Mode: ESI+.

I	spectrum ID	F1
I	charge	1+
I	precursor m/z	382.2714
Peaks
(55.0547 : 54) (57.0704 : 77) (60.0448 : 72)(C2H6NO+) (67.0545 : 117)
(69.0702 : 139) (70.0654 : 71) (71.0858 : 53) (81.0700 : 196)(C6H9+)
(83.0856 : 142) (95.0855 : 238)(C7H11+) (97.1011 : 103) (109.1011 : 115)
(266.2841 : 938) (267.2883 : 88) (284.2943 : 999)(C18H38NO+ (loss of H3PO4)) (285.2977 : 127)
(364.2612 : 58)(C18H39NO4P+ (loss of H2O)) (382.2738 : 99)(C18H41NO5P+ (precursor))
Result: C18H40NO5P, [M+H]+: SPBP 18:0;O2 or an isomer (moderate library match). (sphingoid base phosphate). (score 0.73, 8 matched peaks). Observed at 5.7 min.

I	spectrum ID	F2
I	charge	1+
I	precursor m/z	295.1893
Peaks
(57.0703 : 380)(C4H9+) (83.0856 : 138)(C6H11+) (85.0285 : 929)(C4H5O2+) (90.9767 : 110)
(101.0233 : 404)(C4H5O3+ (loss of C13H22O)) (121.1011 : 82)(C9H13+ (loss of C8H14O4)) (133.1011 : 121)(C10H13+ (loss of C7H14O4)) (137.0597 : 65)(C8H9O2+ (loss of C9H18O2))
(139.1117 : 248)(C9H15O+ (loss of C8H12O3)) (161.0961 : 113)(C11H13O+ (loss of C6H14O3)) (165.0545 : 116)(C9H9O3+ (loss of C8H18O)) (175.1118 : 327)(C12H15O+ (loss of C5H12O3))
(179.1068 : 82)(C11H15O2+ (loss of C6H12O2)) (193.1223 : 287)(C12H17O2+ (loss of C5H10O2)) (203.1068 : 130) (221.1173 : 999)(C13H17O3+ (loss of C4H10O))
(239.1277 : 224)(C13H19O4+ (loss of C4H8)) (295.1898 : 229)(C17H27O4+ (precursor))
Result: Ion C17H27O4+, likely [M+H]+ of C17H26O4; structure open. Confidence 0.88. Observed at 5.5 min.

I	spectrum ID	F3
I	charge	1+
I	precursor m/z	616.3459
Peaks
(57.0704 : 61)(C4H9+) (71.0858 : 40)(C5H11+) (86.0601 : 166)(C4H8NO+) (95.0855 : 56)(C7H11+)
(97.0283 : 78)(C5H5O2+) (104.1071 : 39) (110.0597 : 67)(C6H8NO+) (122.0600 : 97)(C7H8NO+)
(140.0704 : 111)(C7H10NO2+) (152.0705 : 137)(C8H10NO2+) (170.0808 : 62)(C8H12NO3+) (188.0913 : 110)(C8H14NO4+)
(220.0370 : 48)(C7H11NO5P+) (313.2729 : 999)(C19H37O3+) (314.2758 : 69) (436.2821 : 43)(C21H43NO6P+ (loss of C6H12O6))
(514.2932 : 64)(C26H45NO7P+ (loss of CH10O5)) (532.3014 : 60)
Result: Ion C27H55NO12P+, likely [M+H]+ of C27H54NO12P; structure open. Likely class: Glycerophospholipids. Confidence 0.98. Observed at 6.1 min.

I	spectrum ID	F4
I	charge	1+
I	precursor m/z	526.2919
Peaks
(67.0546 : 229)(C5H7+) (69.0702 : 50)(C5H9+) (79.0544 : 232)(C6H7+) (81.0700 : 183)(C6H9+)
(91.0542 : 227)(C7H7+) (93.0699 : 243)(C7H9+) (95.0855 : 144)(C7H11+) (105.0699 : 152)(C8H9+)
(107.0855 : 115)(C8H11+) (117.0698 : 83)(C9H9+) (119.0855 : 136)(C9H11+) (121.1012 : 65)(C9H13+)
(129.0697 : 47)(C10H9+) (131.0855 : 120)(C10H11+) (133.1011 : 84)(C10H13+) (145.1012 : 72)(C11H13+)
(385.2738 : 999)(C25H37O3+ (loss of C2H8NO4P)) (386.2768 : 120)
Result: lysophosphatidylethanolamine; LPE 22:6; C27H44NO7P; [M+H]+. Observed at 6.0 min.

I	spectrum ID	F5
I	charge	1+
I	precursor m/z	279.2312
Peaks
(67.0545 : 604)(C5H7+) (71.0858 : 300)(C5H11+) (80.9479 : 310) (81.0700 : 916)(C6H9+ (loss of C12H22O2))
(85.1012 : 377)(C6H13+ (loss of C12H18O2)) (95.0855 : 832)(C7H11+ (loss of C11H20O2)) (99.0803 : 299)(C6H11O+ (loss of C12H20O)) (109.1012 : 343)(C8H13+ (loss of C10H18O2))
(113.0960 : 368)(C7H13O+ (loss of C11H18O)) (121.1012 : 182)(C9H13+ (loss of C9H18O2)) (123.1167 : 231)(C9H15+ (loss of C9H16O2)) (133.1013 : 197)(C10H13+ (loss of C8H18O2))
(137.1326 : 217)(C10H17+ (loss of C8H14O2)) (147.1171 : 231)(C11H15+ (loss of C7H16O2)) (165.1275 : 151)(C11H17O+ (loss of C7H14O)) (204.0440 : 239)
(261.2200 : 139) (279.2313 : 999)(C18H31O2+ (precursor))
Result: Ion formula C18H31O2+; adduct and structure open. Likely class: Fatty Acyls. Confidence 1.00. Observed at 5.6 min.

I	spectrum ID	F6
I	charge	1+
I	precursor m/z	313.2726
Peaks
(55.0547 : 30)(C4H7+) (57.0340 : 167)(C3H5O+) (57.0704 : 522)(C4H9+) (67.0545 : 93)(C5H7+)
(69.0700 : 93)(C5H9+) (71.0858 : 445)(C5H11+) (81.0699 : 162)(C6H9+) (83.0857 : 127)(C6H11+)
(84.9598 : 31) (85.1012 : 244)(C6H13+) (95.0856 : 332)(C7H11+) (97.1011 : 94)(C7H13+)
(109.1014 : 113)(C8H13+) (123.1166 : 79)(C9H15+ (loss of C10H22O3)) (192.9101 : 63) (248.9004 : 68)
(257.2471 : 80)(C16H33O2+ (loss of C3H4O)) (313.2726 : 999)(C19H37O3+ (precursor))
Result: Ion formula C19H37O3+; adduct and structure open. Likely class: Glycerolipids. Confidence 1.00. Co-elutes with F3, which gives this ion as a fragment: possibly formed in the source. Observed at 6.1 min.

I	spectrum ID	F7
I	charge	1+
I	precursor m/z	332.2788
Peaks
(67.0545 : 246)(C5H7+) (71.0857 : 187)(C5H11+) (81.0700 : 438)(C6H9+) (83.0856 : 175)(C6H11+)
(85.1013 : 202)(C6H13+) (95.0855 : 638)(C7H11+) (99.0804 : 230)(C6H11O+) (107.0855 : 240)(C8H11+)
(109.1011 : 357)(C8H13+) (113.0959 : 292)(C7H13O+) (121.1011 : 260)(C9H13+) (135.1168 : 760)(C10H15+ (loss of C8H23NO4))
(147.1164 : 150)(C11H15+ (loss of C7H23NO4)) (149.0596 : 418) (149.1326 : 212)(C11H17+ (loss of C7H21NO4)) (153.1273 : 158)(C10H17O+ (loss of C8H21NO3))
(191.1793 : 280) (279.2313 : 999)(C18H31O2+ (loss of 2 H2O + NH3))
Result: Ion C18H38NO4+, likely [M+NH4]+ of C18H34O4; structure open. Confidence 0.98. Observed at 5.6 min.

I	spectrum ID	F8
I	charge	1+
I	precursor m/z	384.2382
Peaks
(57.0704 : 32) (85.0285 : 875)(C4H5O2+) (101.0232 : 72)(C4H5O3+) (161.0961 : 56)(C11H13O+)
(173.0445 : 46)(C7H9O5+) (175.1118 : 182)(C12H15O+) (203.1069 : 86)(C13H15O2+ (loss of C7H19NO4)) (221.1174 : 999)(C13H17O3+ (loss of C7H17NO3))
(222.1210 : 66) (277.1790 : 221)(C17H25O3+ (loss of C3H9NO3)) (367.2112 : 117)(C20H31O6+ (loss of NH3))
Result: Tentative composition C20H34NO6+. Confidence 0.72. Observed at 5.8 min.

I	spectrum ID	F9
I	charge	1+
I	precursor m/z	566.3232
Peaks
(60.0813 : 47)(C3H10N+) (86.0964 : 232)(C5H12N+) (104.1069 : 999)(C5H14NO+) (105.1105 : 43)
(124.9993 : 74) (146.9817 : 58)(C2H5NaO4P+) (184.0733 : 908) (566.3243 : 59)(C28H50NNaO7P+ (precursor))
Result: Ion formula C28H50NNaO7P+; adduct and structure open. Likely class: Glycerophospholipids. Confidence 0.98. Observed at 5.9 min.

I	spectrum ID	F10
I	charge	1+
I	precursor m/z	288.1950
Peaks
(57.0340 : 22)(C3H5O+) (90.9766 : 109) (95.0855 : 23)(C7H11+ (loss of C11H15NO2)) (106.0652 : 26)(C7H8N+ (loss of C11H18O2))
(113.0960 : 34)(C7H13O+ (loss of C11H13NO)) (146.0966 : 21)(C10H12N+ (loss of C8H14O2)) (148.1120 : 287)(C10H14N+ (loss of C8H12O2)) (167.1430 : 19)(C11H19O+ (loss of C7H7NO))
(216.1047 : 23) (216.1384 : 148)(C14H18NO+ (loss of C4H8O)) (220.9346 : 23) (227.1304 : 18)
(228.1382 : 52)(C15H18NO+ (loss of C3H8O)) (242.1540 : 44)(C16H20NO+ (loss of C2H6O)) (242.1904 : 60)(C17H24N+ (loss of CH2O2)) (269.2665 : 23)
(270.1848 : 115)(C18H24NO+ (loss of H2O)) (288.1953 : 999)(C18H26NO2+ (precursor))
Result: Precursor ion composition C18H26NO2+; no structure assigned. Observed at 5.5 min.

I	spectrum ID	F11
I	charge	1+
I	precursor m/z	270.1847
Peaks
(57.0703 : 8)(C4H9+) (95.0855 : 9)(C7H11+ (loss of C11H13NO)) (135.0028 : 10) (148.1116 : 10)(C10H14N+ (loss of C8H10O))
(176.1432 : 15)(C12H18N+ (loss of C6H6O)) (177.1275 : 19)(C12H17O+ (loss of C6H7N)) (226.1222 : 13)(C15H16NO+ (loss of C3H8)) (240.1380 : 21)(C16H18NO+ (loss of C2H6))
(241.1461 : 101)(C16H19NO+•) (242.1536 : 30)(C16H20NO+ (loss of C2H4)) (270.1849 : 999)(C18H24NO+ (precursor))
Result: Tentative composition C18H24NO+. Confidence 0.54. Observed at 5.9 min.

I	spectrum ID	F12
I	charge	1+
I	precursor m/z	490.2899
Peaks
(86.0965 : 155)(C5H12N+) (104.1069 : 999)(C5H14NO+) (146.9817 : 173)(C2H5NaO4P+) (285.2417 : 101)(C17H33O3+)
(431.2169 : 455)(C19H37NaO7P+ (loss of C3H9N)) (432.2203 : 54) (490.2909 : 108)(C22H46NNaO7P+ (precursor))
Result: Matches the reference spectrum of LPC 14:0: C22H46NO7P, ion [M+Na]+. Branching and the place of the chain on the backbone are not determined. (lysophosphatidylcholine). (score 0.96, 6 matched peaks). Observed at 5.7 min.

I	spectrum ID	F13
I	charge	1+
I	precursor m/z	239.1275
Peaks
(57.0704 : 108)(C4H9+ (loss of C9H10O4)) (83.0855 : 59)(C6H11+ (loss of C7H8O4)) (89.0597 : 113)(C4H9O2+ (loss of C9H10O2)) (105.0336 : 40)(C7H5O+ (loss of C6H14O3))
(119.0490 : 71)(C8H7O+ (loss of C5H12O3)) (120.0526 : 74) (133.0861 : 51)(C6H13O3+ (loss of C7H6O)) (133.1015 : 40)
(137.0597 : 190)(C8H9O2+ (loss of C5H10O2)) (151.1117 : 39) (165.0545 : 127)(C9H9O3+ (loss of C4H10O)) (165.1275 : 41)(C11H17O+ (loss of C2H2O3))
(175.1117 : 45)(C12H15O+ (loss of CH2O2 + H2O)) (193.1223 : 999)(C12H17O2+ (loss of CH2O2)) (194.1259 : 53) (221.1173 : 998)(C13H17O3+ (loss of H2O))
(222.1211 : 50) (239.1273 : 185)(C13H19O4+ (precursor))
Result: Ion C13H19O4+, likely [M+H]+ of C13H18O4; structure open. Confidence 0.96. Observed at 5.8 min.

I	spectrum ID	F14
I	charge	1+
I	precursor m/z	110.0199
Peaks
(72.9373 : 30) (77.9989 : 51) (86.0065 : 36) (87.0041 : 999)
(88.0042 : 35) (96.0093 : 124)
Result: Unknown. Observed at 5.8 min.

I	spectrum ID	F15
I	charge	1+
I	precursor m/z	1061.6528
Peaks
(67.0546 : 35) (69.0702 : 36) (71.0733 : 30) (81.0700 : 57)(C6H9+)
(86.0965 : 394)(C5H12N+) (95.0855 : 52)(C7H11+) (104.1069 : 54)(C5H14NO+) (146.9818 : 999)(C2H5NaO4P+)
(198.0888 : 31) (337.2735 : 224) (359.2559 : 48)(C21H36NaO3+) (483.2481 : 354)
(542.3217 : 474) (543.3246 : 44)
Result: Ion formula C52H100N2NaO14P2+; adduct and structure open. Likely class: Glycerophospholipids. Confidence 0.90. Observed at 6.0 min.

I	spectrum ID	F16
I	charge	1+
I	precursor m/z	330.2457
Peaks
(57.0703 : 262)(C4H9+) (61.0111 : 219)(C2H5S+) (67.0545 : 224)(C5H7+) (69.0703 : 288)(C5H9+)
(81.0701 : 610)(C6H9+) (83.0856 : 330)(C6H11+) (90.9767 : 398) (95.0855 : 595)(C7H11+)
(97.1012 : 303)(C7H13+) (109.1010 : 435)(C8H13+) (121.1013 : 182)(C9H13+) (123.1167 : 198)(C9H15+)
(159.0804 : 195) (193.1952 : 999)(C14H25+ (loss of C4H11NO2S)) (217.1952 : 387)(C16H25+ (loss of C2H11NO2S)) (235.2056 : 190)(C16H27O+ (loss of C2H9NOS))
(257.0577 : 222) (313.2192 : 559)(C18H33O2S+ (loss of NH3))
Result: Ion C18H36NO2S+; neutral C18H35NO2S, RDBE 2; structure open. Observed at 5.7 min.

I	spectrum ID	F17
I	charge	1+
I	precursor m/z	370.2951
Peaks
(60.0812 : 113)(C3H10N+) (81.0701 : 37) (85.0285 : 999)(C4H5O2+) (95.0855 : 42)(C7H11+)
(105.0697 : 47)(C8H9+) (109.1011 : 32) (147.1166 : 41)(C11H15+) (268.2636 : 83)(C17H34NO+ (loss of C4H6O3))
(311.2223 : 55)(C18H31O4+ (loss of C3H9N)) (370.2952 : 370)(C21H40NO4+ (precursor))
Result: CAR 14:1, C21H39NO4, [M+H]+; acylcarnitine by its class-specific fragments. Observed at 5.6 min.

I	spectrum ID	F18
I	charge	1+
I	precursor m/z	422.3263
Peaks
(60.0812 : 234)(C3H10N+) (67.0546 : 152)(C5H7+) (81.0700 : 231)(C6H9+) (85.0285 : 999)(C4H5O2+)
(93.0699 : 33) (95.0855 : 214)(C7H11+) (105.0698 : 33) (109.1011 : 146)(C8H13+)
(123.1167 : 58)(C9H15+) (144.1018 : 52)(C7H14NO2+) (367.1957 : 48) (422.3268 : 671)(C25H44NO4+ (precursor))
Result: Ion formula C25H44NO4+; adduct and structure open. Likely class: Fatty Acyls. Confidence 1.00. Observed at 6.1 min.

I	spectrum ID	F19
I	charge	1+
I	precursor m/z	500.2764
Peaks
(67.0545 : 257)(C5H7+) (79.0544 : 273)(C6H7+) (81.0701 : 246)(C6H9+) (91.0543 : 297)(C7H7+)
(93.0700 : 274)(C7H9+) (95.0856 : 213)(C7H11+) (97.0648 : 97)(C6H9O+) (105.0698 : 235)(C8H9+)
(107.0857 : 124)(C8H11+) (117.0700 : 135)(C9H9+) (119.0856 : 231)(C9H11+) (121.1014 : 104)(C9H13+)
(129.0546 : 138)(C6H9O3+) (131.0854 : 246)(C10H11+) (133.1013 : 134)(C10H13+) (159.1175 : 124)(C12H15+)
(359.2582 : 999)(C23H35O3+ (loss of C2H8NO4P)) (360.2635 : 127)
Result: Lipid: LPE 20:5 (C25H42NO7P, [M+H]+). Observed at 5.7 min.

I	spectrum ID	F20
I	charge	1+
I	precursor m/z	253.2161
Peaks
(55.0547 : 313)(C4H7+ (loss of C12H22O2)) (57.0703 : 242)(C4H9+ (loss of C12H20O2)) (67.0546 : 314)(C5H7+ (loss of C11H22O2)) (69.0702 : 999)(C5H9+ (loss of C11H20O2))
(81.0700 : 438)(C6H9+ (loss of C10H20O2)) (83.0856 : 666)(C6H11+ (loss of C10H18O2)) (95.0855 : 611)(C7H11+ (loss of C9H18O2)) (97.1013 : 859)(C7H13+ (loss of C9H16O2))
(107.0855 : 239)(C8H11+ (loss of C8H18O2)) (109.1012 : 364)(C8H13+ (loss of C8H16O2)) (111.1168 : 486)(C8H15+ (loss of C8H14O2)) (121.1008 : 359)(C9H13+ (loss of C7H16O2))
(133.1010 : 384)(C10H13+ (loss of C6H16O2)) (135.1168 : 307)(C10H15+ (loss of C6H14O2)) (147.1165 : 380) (161.1325 : 413)
(217.1954 : 958)(C16H25+ (loss of 2 H2O)) (235.2062 : 551)(C16H27O+ (loss of H2O))
Result: Ion formula C16H29O2+; adduct and structure open. Likely class: Fatty Acyls. Confidence 1.00. Observed at 5.7 min.

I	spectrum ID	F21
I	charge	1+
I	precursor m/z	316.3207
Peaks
(57.0703 : 109)(C4H9+) (69.0701 : 12) (70.0654 : 50) (71.0858 : 77)(C5H11+)
(85.1013 : 40)(C6H13+) (88.0757 : 148) (102.0911 : 12) (105.0333 : 40)
(106.0364 : 18) (106.0862 : 310) (109.1013 : 10) (121.1012 : 13)(C9H13+ (loss of C10H29NO2))
(149.0597 : 213) (150.0630 : 229) (232.9281 : 15) (261.1098 : 56)
(275.1643 : 18) (316.3207 : 999)(C19H42NO2+ (precursor))
Result: Ion formula C19H42NO2+; adduct and structure open. Confidence 0.99. Observed at 5.8 min.

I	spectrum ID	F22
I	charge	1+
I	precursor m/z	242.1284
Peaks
(53.0391 : 88)(C4H5+ (loss of C10H11N3O)) (77.0386 : 56)(C6H5+ (loss of C8H11N3O)) (95.0491 : 834)(C6H7O+ (loss of C8H9N3)) (104.0495 : 46)(C7H6N+ (loss of C7H10N2O))
(105.0447 : 226)(C6H5N2+ (loss of C8H11NO)) (107.0603 : 48)(C6H7N2+ (loss of C8H9NO)) (108.0684 : 39) (122.0598 : 38)(C7H8NO+ (loss of C7H8N2))
(124.0631 : 56) (137.0834 : 90)(C8H11NO+•) (139.0866 : 338)(C7H11N2O+ (loss of C7H5N)) (225.1018 : 41)(C14H13N2O+ (loss of NH3))
(227.1053 : 61) (242.1287 : 999)(C14H16N3O+ (precursor))
Result: Ion C14H16N3O+, likely [M+H]+ of C14H15N3O; structure open. Likely class: Benzene and substituted derivatives. Confidence 0.99. Observed at 5.6 min.
Chance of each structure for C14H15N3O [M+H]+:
  46% 2-methoxy-5-methyl-4-phenyldiazenylaniline, COc1cc(N=Nc2ccccc2)c(C)cc1N
  9% 5-methoxy-2-methyl-4-phenyldiazenylaniline, COc1cc(N)c(C)cc1N=Nc1ccccc1
  4% 5-methoxy-2-methyl-3-phenyldiazenylaniline, COc1cc(N)c(C)c(N=Nc2ccccc2)c1
  41% other

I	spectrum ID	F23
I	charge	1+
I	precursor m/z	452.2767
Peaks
(55.0547 : 38) (62.0604 : 279)(C2H8NO+) (67.0546 : 38) (69.0702 : 73)(C5H9+)
(81.0700 : 60)(C6H9+) (83.0858 : 65)(C6H11+) (86.0965 : 169)(C5H12N+) (95.0855 : 60)(C7H11+)
(97.1012 : 43)(C7H13+) (104.1069 : 396)(C5H14NO+) (124.9996 : 114)(C2H6O4P+) (155.0099 : 83)(C3H8O5P+)
(181.0264 : 79)(C5H10O5P+) (184.0727 : 136)(C5H15NO4P+) (240.0990 : 55)(C8H19NO5P+) (280.2622 : 104)(C18H34NO+ (loss of C3H9O6P))
(311.2574 : 999)(C19H35O3+ (loss of C2H8NO4P)) (312.2607 : 96)
Result: Ion formula C21H43NO7P+; adduct and structure open. Likely class: Glycerophospholipids. Confidence 1.00. Observed at 5.8 min.

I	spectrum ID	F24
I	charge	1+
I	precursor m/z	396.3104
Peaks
(60.0812 : 137)(C3H10N+) (69.0701 : 52)(C5H9+) (81.0699 : 34) (83.0856 : 34)
(85.0285 : 999)(C4H5O2+) (95.0855 : 35) (144.1017 : 41)(C7H14NO2+) (396.3109 : 490)(C23H42NO4+ (precursor))
Result: Level 3: CAR 16:2 | C23H41NO4 | [M+H]+. Observed at 5.9 min.

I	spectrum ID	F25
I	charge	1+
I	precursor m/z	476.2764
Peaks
(62.0605 : 748)(C2H8NO+) (64.9779 : 89) (67.0545 : 91)(C5H7+) (79.0542 : 72)(C6H7+)
(80.9477 : 91) (81.0700 : 307)(C6H9+) (90.9764 : 120) (93.0697 : 96)(C7H9+)
(95.0854 : 380)(C7H11+) (105.0696 : 157)(C8H9+) (107.0860 : 76)(C8H11+) (109.1010 : 71)(C8H13+)
(121.1011 : 131)(C9H13+) (194.9350 : 97) (262.9212 : 90) (304.2616 : 93)
(310.8964 : 74) (335.2564 : 999)
Result: Fragments are those of a lysophosphatidylethanolamine. Mass fits LPE 18:3, C23H42NO7P, as [M+H]+. The chain is known only by its carbons and double bonds. Observed at 5.7 min.

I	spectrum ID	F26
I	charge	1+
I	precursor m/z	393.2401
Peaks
(57.0703 : 209)(C4H9+) (67.0546 : 63)(C5H7+) (69.0702 : 44)(C5H9+) (71.0858 : 201)(C5H11+)
(81.0700 : 116)(C6H9+) (83.0857 : 106)(C6H11+) (85.1012 : 127)(C6H13+) (95.0855 : 184)(C7H11+)
(97.1012 : 55)(C7H13+) (98.9841 : 266)(H4O4P+) (109.1011 : 97)(C8H13+) (123.1167 : 51)(C9H15+)
(155.0104 : 999)(C3H8O5P+) (239.2368 : 47)(C16H31O+ (loss of C3H7O5P))
Result: Ion formula C19H38O6P+; adduct and structure open. Likely class: Glycerophospholipids. Confidence 1.00. Observed at 6.2 min.
Chance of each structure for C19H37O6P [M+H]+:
  30% CPA(16:0/0:0), CCCCCCCCCCCCCCCC(=O)OCC1COP(=O)(O)O1
  70% other

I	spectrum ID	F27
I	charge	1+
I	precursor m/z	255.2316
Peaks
(55.0547 : 482)(C4H7+) (57.0704 : 999)(C4H9+ (loss of C12H22O2)) (69.0702 : 922)(C5H9+ (loss of C11H22O2)) (71.0858 : 679)(C5H11+ (loss of C11H20O2))
(81.0701 : 733)(C6H9+ (loss of C10H22O2)) (83.0857 : 815)(C6H11+ (loss of C10H20O2)) (85.1013 : 374)(C6H13+ (loss of C10H18O2)) (93.0699 : 352)(C7H9+ (loss of C9H22O2))
(95.0855 : 644)(C7H11+ (loss of C9H20O2)) (97.0647 : 344)(C6H9O+ (loss of C10H22O)) (97.1012 : 790)(C7H13+ (loss of C9H18O2)) (107.0854 : 537)(C8H11+ (loss of C8H20O2))
(109.1012 : 354)(C8H13+ (loss of C8H18O2)) (121.1012 : 590)(C9H13+ (loss of C7H18O2)) (135.1168 : 706)(C10H15+ (loss of C6H16O2)) (149.1325 : 631)
(163.1481 : 416) (219.2106 : 589)(C16H27+ (loss of 2 H2O))
Result: Ion formula C16H31O2+; adduct and structure open. Likely class: Fatty Acyls. Confidence 1.00. Observed at 6.1 min.

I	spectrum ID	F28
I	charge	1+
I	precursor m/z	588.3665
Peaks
(86.0965 : 200)(C5H12N+) (104.1070 : 751)(C5H14NO+) (124.9993 : 31) (184.0733 : 999)(C5H15NO4P+)
(588.3661 : 123)(C30H55NO8P+ (precursor))
Result: Lipid PC 22:3 (C30H54NO8P, [M+H]+); chains and positions are not fixed. Confidence 0.95. Observed at 5.5 min.

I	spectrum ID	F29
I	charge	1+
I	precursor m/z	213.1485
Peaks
(55.0548 : 56)(C4H7+ (loss of C8H14O3)) (82.9451 : 66) (83.0220 : 50) (83.0858 : 56)(C6H11+ (loss of C6H10O3))
(84.9598 : 60) (88.0758 : 284) (93.0699 : 107)(C7H9+ (loss of C5H12O3)) (95.0857 : 136)(C7H11+ (loss of C5H10O3))
(107.0856 : 163)(C8H11+ (loss of C4H10O3)) (111.0440 : 999)(C6H7O2+ (loss of C6H14O)) (125.0596 : 204)(C7H9O2+ (loss of C5H12O)) (135.0804 : 61)(C9H11O+ (loss of C3H10O2))
(135.1168 : 333)(C10H15+ (loss of C2H6O3)) (145.1016 : 215)(C11H13+ (loss of CH8O3)) (149.9407 : 125) (153.1278 : 55)(C10H17O+ (loss of C2H4O2))
(163.1120 : 369)(C11H15O+ (loss of CH6O2)) (181.1223 : 539)(C11H17O2+ (loss of CH4O))
Result: Ion C12H21O3+, likely [M+H]+ of C12H20O3; structure open. Confidence 0.95. Observed at 5.7 min.
Chance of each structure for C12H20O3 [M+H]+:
  6% 3-hexylidene-4-methoxy-5-methyloxolan-2-one, CCCCCC=C1C(=O)OC(C)C1OC
  4% 3-hexan-2-yl-4-(methoxymethyl)-2H-furan-5-one, CCCCC(C)C1=C(COC)C(=O)OC1
  4% 5-methoxy-3,4-dimethyl-5-pentylfuran-2-one, CCCCCC1(OC)OC(=O)C(C)=C1C
  86% other
